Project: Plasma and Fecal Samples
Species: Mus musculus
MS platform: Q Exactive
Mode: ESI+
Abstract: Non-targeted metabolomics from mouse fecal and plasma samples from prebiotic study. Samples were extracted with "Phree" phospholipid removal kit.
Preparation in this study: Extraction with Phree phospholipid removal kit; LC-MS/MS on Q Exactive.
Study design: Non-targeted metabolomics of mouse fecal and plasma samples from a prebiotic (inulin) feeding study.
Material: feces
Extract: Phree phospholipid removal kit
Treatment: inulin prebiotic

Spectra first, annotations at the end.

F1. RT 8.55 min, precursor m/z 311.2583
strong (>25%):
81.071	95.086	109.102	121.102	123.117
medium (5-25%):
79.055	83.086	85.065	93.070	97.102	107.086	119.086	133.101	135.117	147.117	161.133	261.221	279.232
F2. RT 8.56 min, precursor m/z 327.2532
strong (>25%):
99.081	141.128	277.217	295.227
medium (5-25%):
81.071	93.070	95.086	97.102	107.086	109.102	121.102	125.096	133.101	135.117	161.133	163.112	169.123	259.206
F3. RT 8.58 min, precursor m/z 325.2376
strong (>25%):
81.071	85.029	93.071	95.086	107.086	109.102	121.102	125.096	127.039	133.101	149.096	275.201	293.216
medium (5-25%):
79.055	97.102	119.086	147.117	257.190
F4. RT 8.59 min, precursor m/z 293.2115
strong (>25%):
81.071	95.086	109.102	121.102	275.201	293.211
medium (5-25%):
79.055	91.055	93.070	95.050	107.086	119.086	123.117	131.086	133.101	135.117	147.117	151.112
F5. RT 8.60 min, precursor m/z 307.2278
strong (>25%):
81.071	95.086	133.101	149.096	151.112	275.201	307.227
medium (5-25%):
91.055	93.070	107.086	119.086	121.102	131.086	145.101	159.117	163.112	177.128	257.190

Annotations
F1 (311.2583): Ion formula C19H35O3+; adduct and structure open.
Annotated peaks: m/z 79.055 C6H7+ | m/z 81.071 C6H9+ | m/z 83.086 C6H11+ | m/z 85.065 C5H9O+ | m/z 93.070 C7H9+ | m/z 95.086 C7H11+ | m/z 97.102 C7H13+ | m/z 107.086 C8H11+ | m/z 109.102 C8H13+ | m/z 119.086 C9H11+ | m/z 121.102 C9H13+ | m/z 123.117 C9H15+ | m/z 133.101 C10H13+ | m/z 135.117 C10H15+ | m/z 147.117 C11H15+ | m/z 161.133 C12H17+ | m/z 261.221 C18H29O+ | m/z 279.232 C18H31O2+
F2 (327.2532): C19H35O4+; most likely C19H34O4 as [M+H]+. No structure assigned. Class: Fatty Acyls.
Candidates for C19H34O4 [M+H]+, with the chance of each: 12% CCCCCC(=O)CCCC(=O)CCCCCCCC(=O)OC (in silico) | 88% not listed
Annotated peaks: m/z 81.071 C6H9+ | m/z 93.070 C7H9+ | m/z 95.086 C7H11+ | m/z 97.102 C7H13+ | m/z 99.081 C6H11O+ | m/z 107.086 C8H11+ | m/z 109.102 C8H13+ | m/z 121.102 C9H13+ | m/z 125.096 C8H13O+ | m/z 133.101 C10H13+ | m/z 135.117 C10H15+ | m/z 141.128 C9H17O+ | m/z 161.133 C12H17+ | m/z 163.112 C11H15O+ | m/z 169.123 C10H17O2+ | m/z 259.206 C18H27O+ | m/z 277.217 C18H29O2+ | m/z 295.227 C18H31O3+
F3 (325.2376): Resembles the [M+H-H2O]+ spectrum of FA 18:2;O3 (m/z 311.2217); the precursor differs by +CH2. Ion formula C19H33O4+. The formula is firmer than the structure.
Annotated peaks: m/z 79.055 C6H7+ | m/z 81.071 C6H9+ | m/z 93.071 C7H9+ | m/z 95.086 C7H11+ | m/z 97.102 C7H13+ | m/z 107.086 C8H11+ | m/z 109.102 C8H13+ | m/z 119.086 C9H11+ | m/z 121.102 C9H13+ | m/z 125.096 C8H13O+ | m/z 133.101 C10H13+ | m/z 147.117 C11H15+ | m/z 149.096 C10H13O+ | m/z 257.190 C18H25O+ | m/z 275.201 C18H27O2+
F4 (293.2115): Ion formula C18H29O3+; adduct and structure open. Class: Fatty Acyls.
Annotated peaks: m/z 79.055 C6H7+ | m/z 81.071 C6H9+ | m/z 91.055 C7H7+ | m/z 93.070 C7H9+ | m/z 95.050 C6H7O+ | m/z 95.086 C7H11+ | m/z 107.086 C8H11+ | m/z 109.102 C8H13+ | m/z 119.086 C9H11+ | m/z 121.102 C9H13+ | m/z 123.117 C9H15+ | m/z 131.086 C10H11+ | m/z 133.101 C10H13+ | m/z 135.117 C10H15+ | m/z 147.117 C11H15+ | m/z 151.112 C10H15O+ | m/z 275.201 C18H27O2+ | m/z 293.211 C18H29O3+ (precursor)
F5 (307.2278): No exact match. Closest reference: FA 18:2;O3 ([M+H-2H2O]+ 293.2111), shifted by +14.0157 (+CH2). Ion formula C19H31O3+. Reads as one more CH2 (methylated form or homolog). Treat the relationship as a lead only.
Annotated peaks: m/z 81.071 C6H9+ | m/z 91.055 C7H7+ | m/z 93.070 C7H9+ | m/z 95.086 C7H11+ | m/z 107.086 C8H11+ | m/z 119.086 C9H11+ | m/z 121.102 C9H13+ | m/z 131.086 C10H11+ | m/z 133.101 C10H13+ | m/z 145.101 C11H13+ | m/z 149.096 C10H13O+ | m/z 151.112 C10H15O+ | m/z 159.117 C12H15+ | m/z 163.112 C11H15O+ | m/z 177.128 C12H17O+ | m/z 257.190 C18H25O+ | m/z 275.201 C18H27O2+ | m/z 307.227 C19H31O3+ (precursor)
